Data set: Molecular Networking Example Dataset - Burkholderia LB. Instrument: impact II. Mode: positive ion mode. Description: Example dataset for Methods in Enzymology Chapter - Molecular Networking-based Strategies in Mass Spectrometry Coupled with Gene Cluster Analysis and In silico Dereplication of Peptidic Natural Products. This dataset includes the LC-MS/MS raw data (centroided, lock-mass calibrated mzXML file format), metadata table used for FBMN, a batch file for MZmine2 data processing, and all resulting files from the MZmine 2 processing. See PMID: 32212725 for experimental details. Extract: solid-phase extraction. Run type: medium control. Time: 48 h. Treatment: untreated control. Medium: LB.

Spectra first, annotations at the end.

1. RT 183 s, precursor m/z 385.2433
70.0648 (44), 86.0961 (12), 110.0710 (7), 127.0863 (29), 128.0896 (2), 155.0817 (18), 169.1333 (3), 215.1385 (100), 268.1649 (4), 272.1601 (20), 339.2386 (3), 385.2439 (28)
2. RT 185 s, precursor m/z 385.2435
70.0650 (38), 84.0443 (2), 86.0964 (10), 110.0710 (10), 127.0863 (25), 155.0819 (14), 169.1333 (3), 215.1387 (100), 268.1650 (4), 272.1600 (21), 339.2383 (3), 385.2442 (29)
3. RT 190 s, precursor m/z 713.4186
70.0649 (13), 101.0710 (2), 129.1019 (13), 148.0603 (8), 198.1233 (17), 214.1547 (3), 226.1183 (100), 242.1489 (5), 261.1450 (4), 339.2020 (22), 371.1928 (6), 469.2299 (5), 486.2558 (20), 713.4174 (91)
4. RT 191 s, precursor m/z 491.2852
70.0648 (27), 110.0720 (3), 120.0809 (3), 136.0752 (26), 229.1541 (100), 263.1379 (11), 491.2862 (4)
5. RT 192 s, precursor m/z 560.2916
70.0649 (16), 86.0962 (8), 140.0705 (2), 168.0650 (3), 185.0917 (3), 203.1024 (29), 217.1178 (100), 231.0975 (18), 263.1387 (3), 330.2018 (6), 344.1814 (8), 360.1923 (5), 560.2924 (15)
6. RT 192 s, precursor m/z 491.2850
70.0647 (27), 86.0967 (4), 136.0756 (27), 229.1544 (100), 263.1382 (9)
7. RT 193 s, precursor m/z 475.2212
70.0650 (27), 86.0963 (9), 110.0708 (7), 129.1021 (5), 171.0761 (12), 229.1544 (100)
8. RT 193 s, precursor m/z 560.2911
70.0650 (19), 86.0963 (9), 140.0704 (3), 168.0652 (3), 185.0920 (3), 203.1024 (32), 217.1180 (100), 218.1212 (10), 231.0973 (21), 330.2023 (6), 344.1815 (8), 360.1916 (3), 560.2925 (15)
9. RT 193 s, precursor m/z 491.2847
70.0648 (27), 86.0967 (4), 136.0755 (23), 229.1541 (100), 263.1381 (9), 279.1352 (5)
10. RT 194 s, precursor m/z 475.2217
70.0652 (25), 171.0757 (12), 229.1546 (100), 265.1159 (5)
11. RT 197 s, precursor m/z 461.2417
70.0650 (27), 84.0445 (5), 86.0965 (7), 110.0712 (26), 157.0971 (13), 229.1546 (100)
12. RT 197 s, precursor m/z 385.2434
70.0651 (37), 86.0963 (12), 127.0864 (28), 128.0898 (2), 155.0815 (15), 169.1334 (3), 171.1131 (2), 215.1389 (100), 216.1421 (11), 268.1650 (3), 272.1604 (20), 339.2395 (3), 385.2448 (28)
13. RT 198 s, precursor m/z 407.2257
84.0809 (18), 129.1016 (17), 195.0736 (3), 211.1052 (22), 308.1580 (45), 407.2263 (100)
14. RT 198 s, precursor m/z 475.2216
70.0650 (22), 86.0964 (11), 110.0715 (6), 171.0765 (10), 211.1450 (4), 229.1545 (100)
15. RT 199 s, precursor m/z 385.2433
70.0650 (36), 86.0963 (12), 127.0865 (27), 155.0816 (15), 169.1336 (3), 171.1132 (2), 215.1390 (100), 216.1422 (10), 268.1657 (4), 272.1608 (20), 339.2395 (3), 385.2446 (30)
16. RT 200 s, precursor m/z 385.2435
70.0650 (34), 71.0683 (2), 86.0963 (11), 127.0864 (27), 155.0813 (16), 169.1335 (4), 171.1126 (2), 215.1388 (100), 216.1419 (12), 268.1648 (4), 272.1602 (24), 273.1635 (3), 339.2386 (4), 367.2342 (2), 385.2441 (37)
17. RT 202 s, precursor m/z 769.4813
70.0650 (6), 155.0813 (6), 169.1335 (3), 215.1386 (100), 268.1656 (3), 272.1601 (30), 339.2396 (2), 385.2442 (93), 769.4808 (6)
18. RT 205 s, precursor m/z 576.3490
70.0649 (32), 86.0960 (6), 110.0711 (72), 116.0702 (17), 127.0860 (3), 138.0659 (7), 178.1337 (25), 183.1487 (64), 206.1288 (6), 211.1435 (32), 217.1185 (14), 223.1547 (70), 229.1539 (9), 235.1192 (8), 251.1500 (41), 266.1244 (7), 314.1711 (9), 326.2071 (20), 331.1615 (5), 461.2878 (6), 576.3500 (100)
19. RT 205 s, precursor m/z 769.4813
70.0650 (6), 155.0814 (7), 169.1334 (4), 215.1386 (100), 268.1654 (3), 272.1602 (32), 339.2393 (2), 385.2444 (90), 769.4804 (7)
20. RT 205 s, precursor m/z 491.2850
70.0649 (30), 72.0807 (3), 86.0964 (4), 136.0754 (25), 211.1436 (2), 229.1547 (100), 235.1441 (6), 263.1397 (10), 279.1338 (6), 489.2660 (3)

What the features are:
1 (385.2433): Ion C18H33N4O5+, likely [M+H]+ of C18H32N4O5; structure open. Likely class: Polypeptides. (p = 1.00).
Ranked candidates for C18H32N4O5 [M+H]+: CC(C)CC(N)C(=O)NCC(=O)N1CCCC1C(=O)NC(C(=O)O)C(C)C (in silico) (0.11); CCC(C)C(N)C(=O)NCC(=O)N1CCCC1C(=O)NC(C(=O)O)C(C)C (in silico) (0.09); none of these (0.80)
Fragment ions: 385.2439 C18H33N4O5+ precursor; 272.1601 C12H22N3O4+ loss of C6H11NO; 268.1649 C13H22N3O3+ loss of C5H11NO2; 215.1385 C10H19N2O3+ loss of C8H14N2O2; 155.0817 C7H11N2O2+; 127.0863 C6H11N2O+; 110.0710 C5H8N3+; 86.0961 C5H12N+; 70.0648 C4H8N+
2 (385.2435): Ion C18H33N4O5+, likely [M+H]+ of C18H32N4O5; structure open. (p = 0.97).
Ranked candidates for C18H32N4O5 [M+H]+: CCC(C)C(N)C(=O)NCC(=O)N1CCCC1C(=O)NC(C(=O)O)C(C)C (in silico) (0.11); CC(C)CC(N)C(=O)NCC(=O)N1CCCC1C(=O)NC(C(=O)O)C(C)C (in silico) (0.11); none of these (0.78)
Fragment ions: 385.2442 C18H33N4O5+ precursor; 272.1600 C12H22N3O4+ loss of C6H11NO; 268.1650 C13H22N3O3+ loss of C5H11NO2; 215.1387 C10H19N2O3+ loss of C8H14N2O2; 155.0819 C7H11N2O2+; 127.0863 C6H11N2O+; 110.0710 C5H8N3+; 86.0964 C5H12N+; 70.0650 C4H8N+
3 (713.4186): Ion C32H57N8O10+, likely [M+H]+ of C32H56N8O10; structure open.
Fragment ions: 713.4174 C32H57N8O10+ precursor; 261.1450 C12H17N6O+; 242.1489 C11H20N3O3+; 226.1183 C10H16N3O3+; 198.1233 C9H16N3O2+; 148.0603 C5H10NO4+; 129.1019 C6H13N2O+; 70.0649 C4H8N+
4 (491.2852): Ion formula C25H39N4O6+; adduct and structure open.
Fragment ions: 491.2862 C25H39N4O6+ precursor; 263.1379 C14H19N2O3+; 229.1541 C11H21N2O3+; 136.0752 C8H10NO+; 70.0648 C4H8N+
5 (560.2916): Ion C24H42N5O10+, likely [M+H]+ of C24H41N5O10; structure open. (p = 0.97).
Ranked candidates for C24H41N5O10 [M+H]+: CCC(C)C(NC(=O)C(CCC(=O)O)NC(=O)C(N)C(C)O)C(=O)N1CCCC1C(=O)NC(C(=O)O)C(C)O (in silico) (0.12); CC(C)CC(NC(=O)C(CCC(=O)O)NC(=O)C(N)C(C)O)C(=O)N1CCCC1C(=O)NC(C(=O)O)C(C)O (in silico) (0.07); none of these (0.81)
Fragment ions: 560.2924 C24H42N5O10+ precursor; 344.1814 C15H26N3O6+; 330.2018 C15H28N3O5+; 231.0975 C9H15N2O5+; 217.1178 C9H17N2O4+; 203.1024 C8H15N2O4+; 86.0962 C5H12N+; 70.0649 C4H8N+
6 (491.2850): Ion formula C25H39N4O6+; adduct and structure open.
Fragment ions: 263.1382 C14H19N2O3+; 229.1544 C11H21N2O3+; 136.0756 C8H10NO+; 86.0967 C5H12N+; 70.0647 C4H8N+
7 (475.2212): Ion formula C20H35N4O7S+; adduct and structure open. (p = 1.00).
Fragment ions: 229.1544 C11H21N2O3+; 171.0761 C7H11N2O3+; 129.1021 C6H13N2O+; 110.0708 C5H8N3+; 86.0963 C5H12N+; 70.0650 C4H8N+
8 (560.2911): Ion C24H42N5O10+, likely [M+H]+ of C24H41N5O10; structure open.
Ranked candidates for C24H41N5O10 [M+H]+: CCC(C)C(NC(=O)C(CCC(=O)O)NC(=O)C(N)C(C)O)C(=O)N1CCCC1C(=O)NC(C(=O)O)C(C)O (in silico) (0.12); CC(C)CC(NC(=O)C(CCC(=O)O)NC(=O)C(N)C(C)O)C(=O)N1CCCC1C(=O)NC(C(=O)O)C(C)O (in silico) (0.07); none of these (0.81)
Fragment ions: 560.2925 C24H42N5O10+ precursor; 344.1815 C15H26N3O6+; 330.2023 C15H28N3O5+; 231.0973 C9H15N2O5+; 217.1180 C9H17N2O4+; 203.1024 C8H15N2O4+; 86.0963 C5H12N+; 70.0650 C4H8N+
9 (491.2847): Ion C25H39N4O6+, likely [M+H]+ of C25H38N4O6; structure open. (p = 0.98).
Ranked candidates for C25H38N4O6 [M+H]+: tyrosyl-l-valyl-l-prolyl-l-leucine, CC(C)CC(NC(=O)C1CCCN1C(=O)C(NC(=O)C(N)Cc1ccc(O)cc1)C(C)C)C(=O)O (0.14); CCC(C)C(NC(=O)C1CCCN1C(=O)C(NC(=O)C(N)Cc1ccc(O)cc1)C(C)C)C(=O)O (in silico) (0.04); none of these (0.82)
Fragment ions: 263.1381 C14H19N2O3+; 229.1541 C11H21N2O3+; 136.0755 C8H10NO+; 70.0648 C4H8N+
10 (475.2217): Ion C20H35N4O7S+, likely [M+H]+ of C20H34N4O7S; structure open.
Ranked candidates for C20H34N4O7S [M+H]+: CCC(C)C(NC(=O)C1CCCN1C(=O)C(CCSC)NC(=O)C(N)CC(=O)O)C(=O)O (in silico) (0.08); CSCCC(NC(=O)C(N)CC(=O)O)C(=O)N1CCCC1C(=O)NC(CC(C)C)C(=O)O (in silico) (0.04); none of these (0.88)
Fragment ions: 229.1546 C11H21N2O3+; 171.0757 C7H11N2O3+; 70.0652 C4H8N+
11 (461.2417): Ion formula C20H37N4O6S+; adduct and structure open. (p = 1.00).
Fragment ions: 229.1546 C11H21N2O3+; 157.0971 C7H13N2O2+; 110.0712 C5H8N3+; 86.0965 C5H12N+; 84.0445 C4H6NO+; 70.0650 C4H8N+
12 (385.2434): Ion C18H33N4O5+, likely [M+H]+ of C18H32N4O5; structure open.
Ranked candidates for C18H32N4O5 [M+H]+: CC(C)CC(N)C(=O)NCC(=O)N1CCCC1C(=O)NC(C(=O)O)C(C)C (in silico) (0.11); CCC(C)C(N)C(=O)NCC(=O)N1CCCC1C(=O)NC(C(=O)O)C(C)C (in silico) (0.09); none of these (0.80)
Fragment ions: 385.2448 C18H33N4O5+ precursor; 272.1604 C12H22N3O4+ loss of C6H11NO; 215.1389 C10H19N2O3+ loss of C8H14N2O2; 155.0815 C7H11N2O2+; 127.0864 C6H11N2O+; 86.0963 C5H12N+; 70.0651 C4H8N+
13 (407.2257): Ion C18H32N4NaO5+, likely [M+Na]+ of C18H32N4O5; structure open. (p = 1.00).
Ranked candidates for C18H32N4O5 [M+Na]+: CC(C)CC(N)C(=O)NCC(=O)N1CCCC1C(=O)NC(C(=O)O)C(C)C (in silico) (0.05); CCC(C)C(N)C(=O)NCC(=O)N1CCCC1C(=O)NC(C(=O)O)C(C)C (in silico) (0.05); none of these (0.90)
Fragment ions: 407.2263 C18H32N4NaO5+ precursor; 308.1580 C13H23N3NaO4+ loss of C5H9NO; 211.1052 C8H16N2NaO3+ loss of C10H16N2O2; 195.0736 C7H12N2NaO3+; 129.1016 C6H13N2O+; 84.0809 C5H10N+
14 (475.2216): Ion formula C20H35N4O7S+; adduct and structure open.
Fragment ions: 229.1545 C11H21N2O3+; 171.0765 C7H11N2O3+; 110.0715 C5H8N3+; 86.0964 C5H12N+; 70.0650 C4H8N+
15 (385.2433): Ion C18H33N4O5+, likely [M+H]+ of C18H32N4O5; structure open. (p = 1.00).
Ranked candidates for C18H32N4O5 [M+H]+: CC(C)CC(N)C(=O)NCC(=O)N1CCCC1C(=O)NC(C(=O)O)C(C)C (in silico) (0.11); CCC(C)C(N)C(=O)NCC(=O)N1CCCC1C(=O)NC(C(=O)O)C(C)C (in silico) (0.09); none of these (0.80)
Fragment ions: 385.2446 C18H33N4O5+ precursor; 272.1608 C12H22N3O4+ loss of C6H11NO; 215.1390 C10H19N2O3+ loss of C8H14N2O2; 155.0816 C7H11N2O2+; 127.0865 C6H11N2O+; 86.0963 C5H12N+; 70.0650 C4H8N+
16 (385.2435): Ion formula C18H33N4O5+; adduct and structure open.
Fragment ions: 385.2441 C18H33N4O5+ precursor; 272.1602 C12H22N3O4+ loss of C6H11NO; 215.1388 C10H19N2O3+ loss of C8H14N2O2; 155.0813 C7H11N2O2+; 127.0864 C6H11N2O+; 86.0963 C5H12N+; 70.0650 C4H8N+
17 (769.4813): Ion formula C36H65N8O10+; adduct and structure open.
Fragment ions: 769.4808 C36H65N8O10+ precursor; 272.1601 C12H22N3O4+; 215.1386 C10H19N2O3+; 155.0813 C7H11N2O2+; 70.0650 C4H8N+
18 (576.3490): Ion C28H46N7O6+, likely [M+H]+ of C28H45N7O6; structure open. Likely class: Polypeptides.
Ranked candidates for C28H45N7O6 [M+H]+: CC(C)CC(NC(=O)C1CCCN1C(=O)C(CC(C)C)NC(=O)C(N)Cc1cnc[nH]1)C(=O)N1CCCC1C(=O)O (0.30); CC(C)CC(N)C(=O)NC(Cc1cnc[nH]1)C(=O)N1CCCC1C(=O)NC(CC(C)C)C(=O)N1CCCC1C(=O)O (in silico) (0.04); none of these (0.66)
Fragment ions: 576.3500 C28H46N7O6+ precursor; 331.1615 C13H23N4O6+; 266.1244 C11H16N5O3+; 251.1500 C12H19N4O2+; 235.1192 C11H15N4O2+; 229.1539 C11H21N2O3+; 223.1547 C11H19N4O+; 211.1435 C11H19N2O2+; 206.1288 C11H16N3O+; 183.1487 C10H19N2O+; 178.1337 C10H16N3+; 138.0659 C6H8N3O+; 116.0702 C5H10NO2+; 110.0711 C5H8N3+; 86.0960 C5H12N+; 70.0649 C4H8N+
19 (769.4813): Ion formula C36H65N8O10+; adduct and structure open. Likely class: Polypeptides.
Fragment ions: 769.4804 C36H65N8O10+ precursor; 215.1386 C10H19N2O3+; 155.0814 C7H11N2O2+; 70.0650 C4H8N+
20 (491.2850): Ion C25H39N4O6+, likely [M+H]+ of C25H38N4O6; structure open. (p = 0.98).
Ranked candidates for C25H38N4O6 [M+H]+: tyrosyl-l-valyl-l-prolyl-l-leucine, CC(C)CC(NC(=O)C1CCCN1C(=O)C(NC(=O)C(N)Cc1ccc(O)cc1)C(C)C)C(=O)O (0.14); CCC(C)C(NC(=O)C1CCCN1C(=O)C(NC(=O)C(N)Cc1ccc(O)cc1)C(C)C)C(=O)O (in silico) (0.04); none of these (0.82)
Fragment ions: 279.1338 C14H19N2O4+; 235.1441 C13H19N2O2+; 229.1547 C11H21N2O3+; 136.0754 C8H10NO+; 70.0649 C4H8N+
